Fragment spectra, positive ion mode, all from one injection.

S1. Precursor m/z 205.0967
97.058 [11]; 105.029 [12]; 144.058 [15]; 146.060 [19] [C9H8NO+]; 170.054 [7]; 186.113 [11]; 188.071 [100] [C11H10NO2+]; 189.072 [31]; 190.073 [7]; 205.098 [47] [C11H13N2O2+ (precursor)]
ID: C11H12N2O2, seen as [M+H]+; assigned to Tryptophan, NC(Cc1c[nH]c2ccccc12)C(=O)O. Likely class: Indoles and derivatives. Estimated probability 0.93. Elutes at 79 s.
Candidates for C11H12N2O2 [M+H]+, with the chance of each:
- Tryptophan, NC(Cc1c[nH]c2ccccc12)C(=O)O: 0.93
- not listed: 0.07

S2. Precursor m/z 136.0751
91.042 [16]; 91.054 [30] [C7H7+]; 118.066 [2] [C8H8N+]; 136.076 [100] [C8H10NO+ (precursor)]
ID: Composition C8H10NO+; not identified further. Estimated probability 1.00. Elutes at 116 s.

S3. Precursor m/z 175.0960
83.068 [2]; 83.087 [4] [C6H11+]; 93.046 [1]; 93.939 [1]; 111.080 [10] [C7H11O+]; 112.082 [2]; 114.093 [2]; 129.089 [4]; 139.086 [3]; 155.891 [1]; 156.101 [9]; 157.033 [2]; 157.086 [15] [C8H13O3+]; 158.063 [1]; 175.095 [100] [C8H15O4+ (precursor)]
ID: Likely formula C8H14O4 ([M+H]+, ion C8H15O4+). Estimated probability 0.95. Elutes at 157 s.

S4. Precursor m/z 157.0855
83.087 [45] [C6H11+]; 84.093 [4]; 87.083 [5]; 93.070 [7] [C7H9+]; 97.070 [8]; 111.079 [100] [C7H11O+]; 112.087 [9]; 121.066 [5] [C8H9O+]; 127.072 [5]; 129.090 [11] [C7H13O2+]; 131.982 [4]; 138.027 [5]; 139.053 [6]; 139.077 [14]; 157.086 [35] [C8H13O3+ (precursor)]
ID: Composition C8H13O3+; not identified further. Estimated probability 1.00. Elutes at 158 s.

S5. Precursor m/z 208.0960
76.026 [8]; 76.041 [42] [C2H6NO2+]; 91.036 [6]; 105.070 [59] [C8H9+]; 106.077 [8]; 127.114 [9]; 133.022 [4]; 133.065 [24] [C9H9O+]; 149.055 [6]; 149.077 [4]; 151.080 [4]; 153.081 [4]; 161.049 [4]; 163.121 [5]; 189.126 [6]; 190.077 [9]; 191.129 [10]; 208.097 [100] [C11H14NO3+ (precursor)]
ID: Likely formula C11H13NO3 ([M+H]+, ion C11H14NO3+). Likely class: Carboxylic acids and derivatives. Estimated probability 0.98. Elutes at 166 s.
Candidates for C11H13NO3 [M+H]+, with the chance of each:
- Phenylpropionylglycine, O=C(O)CNC(=O)CCc1ccccc1: 0.29
- Cc1ccc(CC(=O)NCC(=O)O)cc1: 0.09
- not listed: 0.62

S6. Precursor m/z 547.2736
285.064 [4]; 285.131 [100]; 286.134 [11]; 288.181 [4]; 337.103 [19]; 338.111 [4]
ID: Likely formula C12H22O6 ([2M+Na]+, ion C24H44NaO12+). Likely class: Hydroxy acids and derivatives. Another ion of the same compound would help confirm this. Estimated probability 0.93. Elutes at 179 s.

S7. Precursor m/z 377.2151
100.045 [7]; 102.092 [12]; 111.026 [8]; 125.095 [10] [C8H13O+]; 132.028 [14]; 171.102 [30] [C9H15O3+]; 172.107 [7]; 179.075 [10]; 181.078 [7]; 186.100 [11]; 189.080 [16]; 189.112 [100] [C9H17O4+]; 190.063 [6]; 190.114 [14]; 211.087 [13]; 361.137 [7]; 375.164 [20]; 375.211 [14]
ID: Composition C18H33O8+; not identified further. Likely class: Fatty Acyls. Another ion of the same compound would help confirm this. Estimated probability 0.95. Elutes at 187 s.

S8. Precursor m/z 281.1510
107.050 [100] [C7H7O+]; 108.053 [8]; 133.066 [24] [C9H9O+]; 147.076 [7]; 159.090 [4]; 161.098 [27] [C11H13O+]; 187.110 [60] [C13H15O+]; 188.118 [7]; 279.115 [4]; 281.151 [100] [C19H21O2+ (precursor)]
ID: Composition C19H21O2+; not identified further. Estimated probability 0.98. Elutes at 188 s.

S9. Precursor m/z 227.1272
107.050 [7] [C7H7O+]; 107.085 [7] [C8H11+]; 111.042 [23] [C6H7O2+]; 121.101 [12] [C9H13+]; 135.089 [7]; 163.118 [11]; 167.100 [7]; 173.093 [15]; 174.105 [9]; 181.122 [39] [C11H17O2+]; 185.121 [7]; 191.041 [8]; 191.071 [16]; 191.107 [59] [C12H15O2+]; 192.108 [9]; 209.119 [54] [C12H17O3+]; 210.126 [9]; 227.128 [100] [C12H19O4+ (precursor)]
ID: Composition C12H19O4+; not identified further. Estimated probability 0.97. Elutes at 190 s.

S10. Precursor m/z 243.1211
99.008 [7] [C4H3O3+]; 109.028 [4] [C6H5O2+]; 119.087 [4] [C9H11+]; 133.100 [14] [C10H13+]; 151.110 [7] [C10H15O+]; 161.095 [11] [C11H13O+]; 179.104 [21]; 189.092 [17] [C12H13O2+]; 197.116 [20] [C11H17O3+]; 207.099 [17] [C12H15O3+]; 225.110 [100] [C12H17O4+]; 226.115 [12]; 243.121 [68] [C12H19O5+ (precursor)]
ID: Composition C12H19O5+; not identified further. Estimated probability 1.00. Elutes at 209 s.

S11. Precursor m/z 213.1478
91.023 [5]; 93.065 [7]; 94.074 [6]; 97.065 [10] [C6H9O+]; 107.039 [5]; 107.084 [13]; 133.104 [11]; 135.119 [15]; 149.063 [4]; 149.132 [39] [C11H17+]; 150.031 [4]; 159.111 [18]; 167.145 [5]; 176.153 [4]; 177.125 [32]; 195.136 [100] [C12H19O2+]; 196.143 [18]; 213.146 [42] [C12H21O3+ (precursor)]
ID: Likely formula C12H20O3 ([M+H]+, ion C12H21O3+). Estimated probability 0.91. Elutes at 248 s.

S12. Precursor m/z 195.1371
91.052 [11] [C7H7+]; 93.069 [14] [C7H9+]; 95.085 [15] [C7H11+]; 97.062 [6]; 107.087 [12] [C8H11+]; 117.059 [3]; 119.088 [5]; 123.118 [7] [C9H15+]; 133.102 [14] [C10H13+]; 135.114 [10]; 139.115 [4]; 149.134 [26] [C11H17+]; 150.135 [3]; 151.118 [4]; 159.117 [19] [C12H15+]; 167.138 [4]; 177.128 [14] [C12H17O+]; 195.138 [100] [C12H19O2+ (precursor)]
ID: Composition C12H19O2+; not identified further. Likely class: Lactones. Estimated probability 1.00. Elutes at 249 s.

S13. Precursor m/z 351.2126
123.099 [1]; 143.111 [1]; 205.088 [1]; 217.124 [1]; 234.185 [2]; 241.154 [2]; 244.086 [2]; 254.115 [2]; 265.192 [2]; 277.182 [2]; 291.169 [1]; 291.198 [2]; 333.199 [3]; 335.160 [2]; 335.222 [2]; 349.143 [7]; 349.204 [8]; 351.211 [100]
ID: No annotation. Elutes at 253 s.

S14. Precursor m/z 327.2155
107.085 [7] [C8H11+]; 207.138 [6] [C13H19O2+]; 245.188 [8] [C17H25O+]; 255.169 [5]; 263.199 [26] [C17H27O2+]; 264.204 [5]; 273.185 [44] [C18H25O2+]; 291.193 [100] [C18H27O3+]; 292.199 [18]; 293.201 [6]; 307.187 [7]; 308.198 [4]; 309.130 [4]; 309.206 [63] [C18H29O4+]; 310.207 [10]; 311.217 [5]; 325.201 [5]
ID: Composition C18H31O5+; not identified further. Estimated probability 0.98. Elutes at 287 s.

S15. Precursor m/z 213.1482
81.071 [7] [C6H9+]; 93.070 [12] [C7H9+]; 97.064 [7] [C6H9O+]; 97.105 [9]; 107.081 [10]; 109.103 [11] [C8H13+]; 111.082 [8] [C7H11O+]; 121.104 [7]; 135.115 [16]; 139.115 [8]; 149.028 [13]; 149.132 [23] [C11H17+]; 177.081 [7]; 177.134 [12]; 195.096 [16]; 195.136 [100] [C12H19O2+]; 196.146 [25]; 213.149 [22] [C12H21O3+ (precursor)]
ID: Composition C12H21O3+; not identified further. Estimated probability 0.98. Elutes at 320 s.

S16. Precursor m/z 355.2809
95.086 [21] [C7H11+]; 109.095 [7]; 121.103 [10]; 123.118 [15] [C9H15+]; 133.101 [8] [C10H13+]; 135.115 [7]; 137.133 [8] [C10H17+]; 147.119 [7]; 149.133 [8] [C11H17+]; 161.133 [10] [C12H17+]; 163.144 [7]; 179.184 [10]; 245.225 [59] [C18H29+]; 246.231 [8]; 263.237 [100] [C18H31O+]; 264.245 [17]; 265.254 [10] [C18H33O+]; 337.274 [41] [C21H37O3+]
ID: Level 3: C21H38O4 | [M+H]+ | MG 18:2 or isomer. Compound class: monoacylglycerol. Elutes at 338 s.

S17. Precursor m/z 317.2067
105.029 [3]; 139.144 [1]; 149.059 [11] [C9H9O2+]; 150.062 [5]; 155.105 [1]; 160.119 [1]; 161.077 [1]; 167.141 [1] [C9H20NaO+]; 169.128 [1]; 226.201 [1]; 246.224 [1]; 255.170 [1] [C16H24NaO+]; 259.061 [1]; 263.238 [1]; 264.208 [1]; 264.244 [1]; 277.203 [1]; 317.206 [100] [C18H30NaO3+ (precursor)]
ID: Composition C18H30NaO3+; not identified further. Another ion of the same compound would help confirm this. Estimated probability 0.94. Elutes at 362 s.

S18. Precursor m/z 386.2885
102.056 [14] [C4H8NO2+]; 130.050 [67] [C5H8NO3+]; 148.061 [100] [C5H10NO4+]; 149.066 [9]; 239.236 [10] [C16H31O+]; 386.288 [87] [C21H40NO5+ (precursor)]
ID: Level 2: C21H39NO5 | [M+H]+ | CCCCCCCCCCCCCCCC(=O)NC(CCC(=O)O)C(=O)O Chain, branch and double-bond positions are not determined. Elutes at 385 s.

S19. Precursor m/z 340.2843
95.087 [2] [C7H11+]; 105.037 [2]; 143.146 [1]; 163.072 [5]; 163.147 [2] [C12H19+]; 168.136 [3]; 184.170 [2] [C11H22NO+]; 247.233 [2]; 263.207 [2]; 263.235 [5] [C18H31O+]; 265.250 [6] [C18H33O+]; 280.261 [10] [C18H34NO+]; 281.264 [2]; 298.275 [27] [C18H36NO2+]; 299.274 [2]; 322.274 [2] [C20H36NO2+]; 323.280 [2]; 340.284 [100] [C20H38NO3+ (precursor)]
ID: Tentative composition C20H38NO3+. Estimated probability 0.83. Elutes at 404 s.

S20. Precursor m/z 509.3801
95.087 [8] [C7H11+]; 189.107 [4]; 229.141 [100] [C12H21O4+]; 230.145 [15]; 263.240 [4] [C18H31O+]; 321.282 [32] [C21H37O2+]; 322.284 [6]; 339.281 [5]; 473.367 [4] [C30H49O4+]; 491.272 [5]; 491.374 [21] [C30H51O5+]; 492.383 [6]; 507.342 [9]
ID: Likely formula C30H52O6 ([M+H]+, ion C30H53O6+). Likely class: Fatty Acyls. Estimated probability 0.92. Elutes at 435 s.

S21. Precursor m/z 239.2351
81.035 [7]; 81.071 [18] [C6H9+]; 83.083 [18]; 85.077 [6]; 85.102 [34] [C6H13+]; 95.086 [100] [C7H11+]; 96.088 [8]; 97.089 [8]; 97.102 [17] [C7H13+]; 105.032 [8]; 109.100 [49] [C8H13+]; 111.120 [17]; 123.119 [25]; 139.153 [6]; 163.046 [7]; 163.076 [42]; 222.221 [6]; 239.236 [41] [C16H31O+ (precursor)]
ID: Composition C16H31O+; not identified further. Likely class: Fatty Acyls. Estimated probability 1.00. Elutes at 455 s.

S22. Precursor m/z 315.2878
95.085 [12] [C7H11+]; 109.102 [7] [C8H13+]; 149.060 [9]; 239.236 [100] [C16H31O+]; 240.240 [20]; 297.277 [48] [C19H37O2+]; 298.281 [10]; 315.288 [8] [C19H39O3+ (precursor)]
ID: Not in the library, but it fragments like Ceratodictyol (CCCCCCCCCCC(O)C=CCCCOCC(O)CO) offset by -15.9949 = -O. That gives C19H38O3 ([M+H]+). Likely change: one oxygen fewer (a deoxy form). Treat the relationship as a lead only. Elutes at 472 s.

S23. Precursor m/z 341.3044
95.086 [9] [C7H11+]; 121.103 [6] [C9H13+]; 135.116 [6] [C10H15+]; 149.131 [6] [C11H17+]; 163.074 [20]; 245.229 [8] [C18H29+]; 247.241 [33] [C18H31+]; 248.250 [5]; 263.234 [16] [C18H31O+]; 265.251 [100] [C18H33O+]; 266.254 [10]; 283.248 [4]; 323.290 [29]; 324.300 [5]; 341.303 [67] [C21H41O3+ (precursor)]
ID: Composition C21H41O3+; not identified further. Likely class: Fatty Acyls. Estimated probability 1.00. Elutes at 481 s.

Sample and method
Source given for the study: environmental samples
Acquired on: maXis
Study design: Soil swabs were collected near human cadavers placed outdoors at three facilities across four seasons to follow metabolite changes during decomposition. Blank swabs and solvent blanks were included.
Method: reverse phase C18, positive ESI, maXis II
Setting: semi-arid steppe facility
Treatment: cadaver decomposition
Material: soil swab near human cadaver
Data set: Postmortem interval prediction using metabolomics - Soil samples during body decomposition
